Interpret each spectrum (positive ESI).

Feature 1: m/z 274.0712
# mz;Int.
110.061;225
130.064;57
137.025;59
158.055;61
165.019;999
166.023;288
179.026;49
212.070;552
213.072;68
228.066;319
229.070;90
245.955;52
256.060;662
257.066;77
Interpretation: Ion C14H12NO5+, likely [M+H]+ of C14H11NO5; structure open. Estimated probability 0.92. Retention time: 130 s.
Peaks:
- 256.060 C14H10NO4+ loss of H2O
- 228.066 C13H10NO3+ loss of CH2O2
- 212.070 C13H10NO2+ loss of CH2O3
- 165.019 C8H5O4+ loss of C6H7NO
- 137.025 C7H5O3+ loss of C7H7NO2
- 110.061 C6H8NO+ loss of C8H4O4

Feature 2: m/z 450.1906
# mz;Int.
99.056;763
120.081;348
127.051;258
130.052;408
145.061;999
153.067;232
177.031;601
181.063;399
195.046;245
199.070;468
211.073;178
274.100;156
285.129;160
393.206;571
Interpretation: Ion C18H32N3O8S+, likely [M+H]+ of C18H31N3O8S; structure open. Estimated probability 0.91. Retention time: 170 s.
Peaks:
- 274.100 C11H18N2O4S+•
- 211.073 C9H11N2O4+
- 195.046 C13H7O2+
- 181.063 C8H9N2O3+
- 177.031 C8H5N2O3+
- 153.067 C7H9N2O2+
- 145.061 C5H9N2O3+
- 130.052 C8H6N2+•
- 127.051 C5H7N2O2+
- 120.081 C8H10N+
- 99.056 C4H7N2O+

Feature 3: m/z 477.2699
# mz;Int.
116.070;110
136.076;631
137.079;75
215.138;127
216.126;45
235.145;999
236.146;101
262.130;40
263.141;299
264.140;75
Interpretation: Ion C24H37N4O6+, likely [M+H]+ of C24H36N4O6; structure open. Likely class: Carboxylic acids and derivatives. Estimated probability 0.98. Retention time: 172 s.
Structure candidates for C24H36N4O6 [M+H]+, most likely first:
- CC(C)C(NC(=O)C(N)Cc1ccc(O)cc1)C(=O)NC(C(=O)N1CCCC1C(=O)O)C(C)C (in silico), p=19%
- not listed, p=81%
Peaks:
- 263.141 C14H19N2O3+
- 262.130 C11H20NO6+
- 235.145 C13H19N2O2+
- 215.138 C10H19N2O3+
- 136.076 C8H10NO+
- 116.070 C5H10NO2+

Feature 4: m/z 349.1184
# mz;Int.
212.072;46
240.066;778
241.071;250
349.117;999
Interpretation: Ion C20H17N2O4+, likely [M+H]+ of C20H16N2O4; structure open. Estimated probability 0.95. Retention time: 192 s.
Peaks:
- 349.117 precursor
- 240.066 C14H10NO3+ loss of C6H7NO
- 212.072 C13H10NO2+ loss of C7H7NO2

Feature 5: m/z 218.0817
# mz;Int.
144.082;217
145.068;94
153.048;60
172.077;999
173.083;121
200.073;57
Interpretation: Ion C12H12NO3+, likely [M+H]+ of C12H11NO3; structure open. Estimated probability 0.91. Retention time: 196 s.
Peaks:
- 172.077 C11H10NO+ loss of CH2O2
- 144.082 C10H10N+ loss of C2H2O3

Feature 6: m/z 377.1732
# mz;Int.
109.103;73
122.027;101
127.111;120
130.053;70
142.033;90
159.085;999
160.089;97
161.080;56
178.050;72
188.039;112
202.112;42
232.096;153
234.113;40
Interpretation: Ion C16H29N2O6S+, likely [M+H]+ of C16H28N2O6S; structure open. Estimated probability 0.95. Retention time: 207 s.
Structure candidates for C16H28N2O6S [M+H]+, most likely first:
- CCCCCC(=O)CCSCC(NC(=O)CCC(N)C(=O)O)C(=O)O (in silico), p=19%
- not listed, p=81%
Peaks:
- 234.113 C13H16NO3+ loss of C3H13NO3S
- 188.039 C7H10NO3S+ loss of C9H19NO3
- 178.050 C9H8NO3+ loss of C7H21NO3S
- 159.085 C8H15OS+
- 142.033 C6H8NOS+
- 122.027 C3H8NO2S+

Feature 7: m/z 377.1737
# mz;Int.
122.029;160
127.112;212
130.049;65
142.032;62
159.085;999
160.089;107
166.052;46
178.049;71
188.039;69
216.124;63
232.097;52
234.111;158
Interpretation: Ion C16H29N2O6S+, likely [M+H]+ of C16H28N2O6S; structure open. Likely class: Carboxylic acids and derivatives. Estimated probability 0.94. Retention time: 208 s.
Structure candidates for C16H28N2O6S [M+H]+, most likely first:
- CCCCCC(=O)CCSCC(NC(=O)CCC(N)C(=O)O)C(=O)O (in silico), p=19%
- not listed, p=81%
Peaks:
- 232.097 C13H14NO3+ loss of C3H15NO3S
- 216.124 C10H18NO4+ loss of C6H11NO2S
- 188.039 C7H10NO3S+ loss of C9H19NO3
- 159.085 C8H15OS+
- 142.032 C6H8NOS+
- 130.049 C5H8NO3+
- 127.112 C8H15O+

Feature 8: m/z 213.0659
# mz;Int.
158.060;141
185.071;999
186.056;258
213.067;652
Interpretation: Composition C12H9N2O2+; not identified further. Likely class: Benzoxazines. Estimated probability 1.00. Retention time: 234 s.
Peaks:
- 213.067 precursor
- 186.056 C11H8NO2+ loss of HCN
- 185.071 C11H9N2O+ loss of CO
- 158.060 C10H8NO+ loss of C2HNO

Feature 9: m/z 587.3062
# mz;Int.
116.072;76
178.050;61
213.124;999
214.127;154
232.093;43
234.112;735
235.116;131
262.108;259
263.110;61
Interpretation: Composition C30H43N4O8+; not identified further. Another ion of the same compound would help confirm this. Estimated probability 0.91. Retention time: 240 s.
Peaks:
- 262.108 C14H16NO4+
- 232.093 C8H14N3O5+
- 213.124 C10H17N2O3+
- 178.050 C9H8NO3+

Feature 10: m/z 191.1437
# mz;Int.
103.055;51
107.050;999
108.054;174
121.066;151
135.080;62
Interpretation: Composition C13H19O+; not identified further. Estimated probability 1.00. Retention time: 317 s.
Peaks:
- 135.080 C9H11O+ loss of C4H8
- 121.066 C8H9O+ loss of C5H10
- 107.050 C7H7O+ loss of C6H12
- 103.055 C8H7+ loss of C5H12O

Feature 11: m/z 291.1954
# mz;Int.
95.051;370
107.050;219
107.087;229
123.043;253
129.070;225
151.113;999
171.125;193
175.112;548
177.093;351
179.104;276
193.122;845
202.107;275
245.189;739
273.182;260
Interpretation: Composition C18H27O3+; not identified further. Estimated probability 1.00. Retention time: 330 s.
Peaks:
- 193.122 C12H17O2+ loss of C6H10O
- 177.093 C11H13O2+ loss of C7H14O
- 175.112 C12H15O+ loss of C6H12O2
- 151.113 C10H15O+ loss of C8H12O2
- 129.070 C10H9+ loss of C8H18O3
- 107.050 C7H7O+ loss of C11H20O2
- 95.051 C6H7O+ loss of C12H20O2

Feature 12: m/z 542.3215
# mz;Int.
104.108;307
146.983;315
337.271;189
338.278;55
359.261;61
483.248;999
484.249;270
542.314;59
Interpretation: Ion C26H50NNaO7P+, likely [M+Na]+ of C26H50NO7P; structure open. Likely class: Glycerophospholipids. Estimated probability 0.98. Retention time: 350 s.
Peaks:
- 483.248 C23H41NaO7P+ loss of C3H9N
- 359.261 C23H35O3+ loss of C3H15NNaO4P
- 337.271 C19H38NaO3+
- 146.983 C2H5NaO4P+
- 104.108 C5H14NO+

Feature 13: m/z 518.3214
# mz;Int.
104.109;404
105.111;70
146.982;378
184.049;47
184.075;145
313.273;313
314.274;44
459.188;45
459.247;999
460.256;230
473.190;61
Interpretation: Lipid LPC 16:0 (C24H50NO7P, [M+Na]+); chains and positions are not fixed. Estimated probability 0.94. Retention time: 362 s.
Peaks:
- 459.247 C21H41NaO7P+ loss of C3H9N
- 313.273 C19H37O3+
- 184.075 C12H10NO+
- 146.982 C2H5NaO4P+

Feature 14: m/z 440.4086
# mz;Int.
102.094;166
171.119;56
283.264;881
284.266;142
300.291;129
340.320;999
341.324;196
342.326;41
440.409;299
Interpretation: Ion C27H54NO3+, likely [M+H]+ of C27H53NO3; structure open. Likely class: Fatty Acyls. Estimated probability 0.97. Retention time: 403 s.
Structure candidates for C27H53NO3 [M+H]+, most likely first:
- CCCCCCCCCCCCCCCC(=O)OCCN1C(C)(C)CC(O)CC1(C)C (in silico), p=21%
- not listed, p=79%
Peaks:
- 440.409 precursor
- 340.320 C21H42NO2+ loss of C6H12O
- 300.291 C18H38NO2+ loss of C9H16O
- 283.264 C18H35O2+ loss of C9H19NO

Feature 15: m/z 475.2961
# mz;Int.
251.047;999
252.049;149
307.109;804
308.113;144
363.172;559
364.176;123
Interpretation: Ion C28H44O4P+, likely [M+H]+ of C28H43O4P; structure open. Estimated probability 0.90. Retention time: 418 s.
Structure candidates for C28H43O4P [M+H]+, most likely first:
- bis(2,4-ditert-butylphenyl) hydrogen phosphate, CC(C)(C)c1ccc(OP(=O)(O)Oc2ccc(C(C)(C)C)cc2C(C)(C)C)c(C(C)(C)C)c1, p=30%
- bis(2,6-ditert-butylphenyl) hydrogen phosphate, CC(C)(C)c1cccc(C(C)(C)C)c1OP(=O)(O)Oc1c(C(C)(C)C)cccc1C(C)(C)C, p=7%
- CC(C)(C)CC(C)(C)c1ccc(OP(=O)(O)Oc2ccc(C(C)(C)CC(C)(C)C)cc2)cc1, p=4%
- bis(3,5-ditert-butylphenyl) hydrogen phosphate, CC(C)(C)c1cc(OP(=O)(O)Oc2cc(C(C)(C)C)cc(C(C)(C)C)c2)cc(C(C)(C)C)c1, p=3%
- not listed, p=56%
Peaks:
- 363.172 C20H28O4P+ loss of C8H16
- 307.109 C16H20O4P+ loss of C12H24
- 251.047 C12H12O4P+

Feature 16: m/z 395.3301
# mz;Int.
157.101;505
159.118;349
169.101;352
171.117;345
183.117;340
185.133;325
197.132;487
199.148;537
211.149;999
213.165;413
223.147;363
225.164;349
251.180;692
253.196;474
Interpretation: Composition C28H43O+; not identified further. Likely class: Steroids and steroid derivatives. Estimated probability 1.00. Retention time: 431 s.
Peaks:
- 253.196 C19H25+ loss of C9H18O
- 251.180 C19H23+ loss of C9H20O
- 225.164 C17H21+ loss of C11H22O
- 213.165 C16H21+ loss of C12H22O
- 211.149 C16H19+ loss of C12H24O
- 199.148 C15H19+ loss of C13H24O
- 185.133 C14H17+
- 183.117 C14H15+
- 171.117 C13H15+
- 169.101 C13H13+
- 159.118 C12H15+
- 157.101 C12H13+

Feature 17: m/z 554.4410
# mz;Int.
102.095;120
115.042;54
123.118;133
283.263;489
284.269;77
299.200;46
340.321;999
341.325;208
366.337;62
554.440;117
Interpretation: Composition C32H60NO6+; not identified further. Likely class: Fatty Acyls. Estimated probability 0.96. Retention time: 434 s.
Peaks:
- 554.440 precursor
- 366.337 C23H44NO2+ loss of C9H16O4
- 340.321 C21H42NO2+
- 299.200 C20H27O2+
- 283.263 C18H35O2+
- 123.118 C9H15+

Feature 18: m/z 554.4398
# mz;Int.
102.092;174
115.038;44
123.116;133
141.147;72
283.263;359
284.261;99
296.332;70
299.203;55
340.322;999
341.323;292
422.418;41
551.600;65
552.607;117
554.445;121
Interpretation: Composition C32H60NO6+; not identified further. Likely class: Fatty Acyls. Estimated probability 0.96. Retention time: 435 s.
Peaks:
- 554.445 precursor
- 340.322 C21H42NO2+
- 299.203 C20H27O2+
- 296.332 C20H42N+
- 284.261 C17H34NO2+
- 283.263 C18H35O2+
- 123.116 C9H15+
- 115.038 C5H7O3+
- 102.092 C5H12NO+

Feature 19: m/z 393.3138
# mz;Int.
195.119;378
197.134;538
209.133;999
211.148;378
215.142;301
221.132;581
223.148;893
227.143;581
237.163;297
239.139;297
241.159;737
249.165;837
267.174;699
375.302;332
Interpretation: Tentative composition C28H41O+. Estimated probability 0.80. Retention time: 455 s.
Peaks:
- 267.174 C19H23O+ loss of C9H18
- 249.165 C19H21+ loss of C9H20O
- 241.159 C17H21O+ loss of C11H20
- 237.163 C18H21+ loss of C10H20O
- 227.143 C16H19O+ loss of C12H22
- 223.148 C17H19+ loss of C11H22O
- 221.132 C17H17+ loss of C11H24O
- 215.142 C15H19O+ loss of C13H22
- 211.148 C16H19+ loss of C12H22O
- 209.133 C16H17+ loss of C12H24O
- 197.134 C15H17+ loss of C13H24O
- 195.119 C15H15+ loss of C13H26O

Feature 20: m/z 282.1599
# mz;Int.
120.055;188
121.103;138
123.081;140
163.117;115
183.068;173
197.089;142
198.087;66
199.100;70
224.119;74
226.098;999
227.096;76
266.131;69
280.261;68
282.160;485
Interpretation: Ion C17H20N3O+, likely [M+H]+ of C17H19N3O; structure open. Likely class: Azoles. Estimated probability 0.94. Retention time: 471 s.
Structure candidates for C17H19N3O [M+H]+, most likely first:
- 2-(benzotriazol-2-yl)-6-tert-butyl-4-methylphenol, Cc1cc(-n2nc3ccccc3n2)c(O)c(C(C)(C)C)c1, p=53%
- 2-(benzotriazol-2-yl)-6-tert-butyl-3-methylphenol, Cc1ccc(C(C)(C)C)c(O)c1-n1nc2ccccc2n1, p=5%
- 2-(benzotriazol-2-yl)-4-tert-butyl-6-methylphenol, Cc1cc(C(C)(C)C)cc(-n2nc3ccccc3n2)c1O, p=3%
- 2-(benzotriazol-2-yl)-5-tert-butyl-4-methylphenol, Cc1cc(-n2nc3ccccc3n2)c(O)cc1C(C)(C)C, p=3%
- not listed, p=36%
Peaks:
- 282.160 precursor
- 266.131 C16H16N3O+ loss of CH4
- 226.098 C13H12N3O+ loss of C4H8
- 224.119 C14H14N3+ loss of C3H6O
- 183.068 C12H9NO+•
- 123.081 C8H11O+ loss of C9H9N3
- 120.055 C6H6N3+ loss of C11H14O

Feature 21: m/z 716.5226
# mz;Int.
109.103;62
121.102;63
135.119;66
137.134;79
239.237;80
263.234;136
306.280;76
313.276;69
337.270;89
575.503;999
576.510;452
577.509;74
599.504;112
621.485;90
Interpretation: Level 3: PE 34:2 | C39H74NO8P | [M+H]+. Sum composition; the individual chains are not resolved. Retention time: 479 s.
Peaks:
- 621.485 C34H70O7P+ loss of C5H5NO
- 576.510 C33H71NO4P+ loss of C6H4O4
- 575.503 C37H67O4+ loss of C2H8NO4P
- 313.276 C19H37O3+
- 306.280 C20H36NO+
- 239.237 C16H31O+
- 137.134 C10H17+
- 121.102 C9H13+

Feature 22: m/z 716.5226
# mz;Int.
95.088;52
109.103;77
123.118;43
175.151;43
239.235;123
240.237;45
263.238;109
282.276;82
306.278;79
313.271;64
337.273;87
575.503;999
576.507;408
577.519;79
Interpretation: phosphatidylethanolamine; PE 34:2; C39H74NO8P; [M+H]+. Sum composition; the individual chains are not resolved. Retention time: 481 s.
Peaks:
- 577.519 C37H69O4+ loss of C2H6NO4P
- 575.503 C37H67O4+ loss of C2H8NO4P
- 337.273 C21H37O3+
- 306.278 C20H36NO+
- 263.238 C18H31O+
- 123.118 C9H15+
- 109.103 C8H13+

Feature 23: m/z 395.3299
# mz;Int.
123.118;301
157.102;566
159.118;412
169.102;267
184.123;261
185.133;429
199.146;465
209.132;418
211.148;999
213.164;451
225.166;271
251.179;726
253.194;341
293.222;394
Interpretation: Composition C28H43O+; not identified further. Estimated probability 1.00. Retention time: 484 s.
Structure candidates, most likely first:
- Cerevisterol, CC(C)C(C)C=CC(C)C1CCC2C3=CC(O)C4(O)CC(O)CCC4(C)C3CCC21C as [M+H-2H2O]+, p=21%
- ergosta-5,7,22,24(28)-tetraen-3beta-ol, C=C(C=CC(C)C1CCC2C3=CC=C4CC(O)CCC4(C)C3CCC21C)C(C)C as [M+H]+, p=14%
- 2beta,3beta,12alpha-trihydroxyergosta-7,22-diene, CC(C)C(C)C=CC(C)C1CCC2C3=CCC4CC(O)C(O)CC4(C)C3CC(O)C21C as [M+H-2H2O]+, p=6%
- not listed, p=59%
Peaks:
- 225.166 C17H21+ loss of C11H22O
- 213.164 C16H21+ loss of C12H22O
- 211.148 C16H19+ loss of C12H24O
- 209.132 C16H17+ loss of C12H26O
- 185.133 C14H17+
- 169.102 C13H13+
- 159.118 C12H15+
- 157.102 C12H13+

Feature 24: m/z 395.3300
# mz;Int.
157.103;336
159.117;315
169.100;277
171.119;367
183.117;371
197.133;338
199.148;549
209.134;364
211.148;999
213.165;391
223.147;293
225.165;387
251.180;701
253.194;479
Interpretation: Composition C28H43O+; not identified further. Likely class: Steroids and steroid derivatives. Estimated probability 1.00. Retention time: 485 s.
Structure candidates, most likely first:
- Cerevisterol, CC(C)C(C)C=CC(C)C1CCC2C3=CC(O)C4(O)CC(O)CCC4(C)C3CCC21C as [M+H-2H2O]+, p=21%
- ergosta-5,7,22,24(28)-tetraen-3beta-ol, C=C(C=CC(C)C1CCC2C3=CC=C4CC(O)CCC4(C)C3CCC21C)C(C)C as [M+H]+, p=14%
- 2beta,3beta,12alpha-trihydroxyergosta-7,22-diene, CC(C)C(C)C=CC(C)C1CCC2C3=CCC4CC(O)C(O)CC4(C)C3CC(O)C21C as [M+H-2H2O]+, p=6%
- not listed, p=59%
Peaks:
- 251.180 C19H23+ loss of C9H20O
- 225.165 C17H21+ loss of C11H22O
- 213.165 C16H21+ loss of C12H22O
- 211.148 C16H19+ loss of C12H24O
- 209.134 C16H17+ loss of C12H26O
- 199.148 C15H19+ loss of C13H24O
- 197.133 C15H17+ loss of C13H26O
- 183.117 C14H15+
- 159.117 C12H15+

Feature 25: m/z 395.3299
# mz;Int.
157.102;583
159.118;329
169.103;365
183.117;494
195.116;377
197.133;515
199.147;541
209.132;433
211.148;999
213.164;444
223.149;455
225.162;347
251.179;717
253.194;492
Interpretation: Composition C28H43O+; not identified further. Likely class: Steroids and steroid derivatives. Estimated probability 1.00. Retention time: 487 s.
Structure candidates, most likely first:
- Cerevisterol, CC(C)C(C)C=CC(C)C1CCC2C3=CC(O)C4(O)CC(O)CCC4(C)C3CCC21C as [M+H-2H2O]+, p=21%
- ergosta-5,7,22,24(28)-tetraen-3beta-ol, C=C(C=CC(C)C1CCC2C3=CC=C4CC(O)CCC4(C)C3CCC21C)C(C)C as [M+H]+, p=14%
- 2beta,3beta,12alpha-trihydroxyergosta-7,22-diene, CC(C)C(C)C=CC(C)C1CCC2C3=CCC4CC(O)C(O)CC4(C)C3CC(O)C21C as [M+H-2H2O]+, p=6%
- not listed, p=59%
Peaks:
- 251.179 C19H23+ loss of C9H20O
- 223.149 C17H19+ loss of C11H24O
- 213.164 C16H21+ loss of C12H22O
- 211.148 C16H19+ loss of C12H24O
- 209.132 C16H17+ loss of C12H26O
- 197.133 C15H17+ loss of C13H26O
- 195.116 C15H15+
- 183.117 C14H15+
- 169.103 C13H13+
- 159.118 C12H15+
- 157.102 C12H13+

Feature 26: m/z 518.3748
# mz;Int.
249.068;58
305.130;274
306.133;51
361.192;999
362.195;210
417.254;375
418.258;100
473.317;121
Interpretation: No annotation. Retention time: 505 s.

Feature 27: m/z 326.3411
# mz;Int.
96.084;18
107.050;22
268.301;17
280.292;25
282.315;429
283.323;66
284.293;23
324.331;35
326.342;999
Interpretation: Composition C21H44NO+; not identified further. Estimated probability 1.00. Retention time: 544 s.
Peaks:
- 326.342 precursor
- 282.315 C19H40N+ loss of C2H4O
- 268.301 C18H38N+ loss of C3H6O

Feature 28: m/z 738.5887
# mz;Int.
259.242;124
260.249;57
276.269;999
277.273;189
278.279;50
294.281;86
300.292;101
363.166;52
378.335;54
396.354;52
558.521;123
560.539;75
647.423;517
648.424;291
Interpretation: Composition C43H80NO8+; not identified further. Likely class: Sphingolipids. Estimated probability 0.91. Retention time: 556 s.
Peaks:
- 560.539 C37H70NO2+ loss of C6H10O6
- 300.292 C18H38NO2+
- 294.281 C19H36NO+
- 276.269 C19H34N+
- 259.242 C19H31+

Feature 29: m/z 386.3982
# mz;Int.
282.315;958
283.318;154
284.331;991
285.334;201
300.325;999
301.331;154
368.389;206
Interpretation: Ion C24H52NO2+, likely [M+H]+ of C24H51NO2; structure open. Estimated probability 0.72. Retention time: 560 s.
Peaks:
- 368.389 C24H50NO+ loss of H2O
- 300.325 C19H42NO+ loss of C5H10O
- 284.331 C19H42N+ loss of C5H10O2
- 282.315 C19H40N+ loss of C5H12O2

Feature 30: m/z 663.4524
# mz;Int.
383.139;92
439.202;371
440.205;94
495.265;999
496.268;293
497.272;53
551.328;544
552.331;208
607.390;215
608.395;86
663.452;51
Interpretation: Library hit: Tris(2,4-di-tert-butylphenyl)phosphate; C42H63O4P; [M+H]+; O(c1ccc(C(C)(C)C)cc1C(C)(C)C)P(=O)(Oc1ccc(C(C)(C)C)cc1C(C)(C)C)Oc1ccc(C(C)(C)C)cc1C(C)(C)C. Retention time: 612 s.
Peaks:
- 663.452 precursor
- 607.390 C38H56O4P+ loss of C4H8
- 551.328 C34H48O4P+ loss of C8H16
- 495.265 C30H40O4P+ loss of C12H24
- 439.202 C26H32O4P+

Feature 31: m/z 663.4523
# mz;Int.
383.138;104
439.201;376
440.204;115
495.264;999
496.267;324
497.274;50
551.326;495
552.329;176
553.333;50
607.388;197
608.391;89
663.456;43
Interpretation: Neutral formula C42H63O4P ([M+H]+); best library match Tris(2,4-di-tert-butylphenyl)phosphate, SMILES c1(C(C)(C)C)ccc(OP(=O)(Oc2ccc(C(C)(C)C)cc2C(C)(C)C)Oc2ccc(C(C)(C)C)cc2C(C)(C)C)c(C(C)(C)C)c1. Belongs to Organic acids and derivatives > Organic phosphoric acids and derivatives. Retention time: 613 s.
Peaks:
- 663.456 precursor
- 495.264 C30H40O4P+ loss of C12H24

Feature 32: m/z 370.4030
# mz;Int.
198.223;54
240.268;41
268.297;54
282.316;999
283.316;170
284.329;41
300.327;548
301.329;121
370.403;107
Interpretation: Composition C24H52NO+; not identified further. Likely class: Organonitrogen compounds. Estimated probability 0.99. Retention time: 680 s.
Peaks:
- 370.403 precursor
- 300.327 C19H42NO+ loss of C5H10
- 282.316 C19H40N+ loss of C5H12O
- 240.268 C16H34N+ loss of C8H18O
- 198.223 C13H28N+ loss of C11H24O

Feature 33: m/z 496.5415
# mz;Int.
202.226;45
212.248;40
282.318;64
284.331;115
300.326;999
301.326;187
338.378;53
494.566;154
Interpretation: Composition C33H70NO+; not identified further. Estimated probability 1.00. Retention time: 689 s.
Peaks:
- 338.378 C23H48N+ loss of C10H22O
- 300.326 C19H42NO+ loss of C14H28
- 284.331 C19H42N+
- 282.318 C19H40N+

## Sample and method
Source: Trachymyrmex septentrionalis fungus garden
Instrument: maXis
Extract: dichloromethane:methanol 2:1
Method: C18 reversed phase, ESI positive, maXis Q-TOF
Material: fungus garden
Dataset: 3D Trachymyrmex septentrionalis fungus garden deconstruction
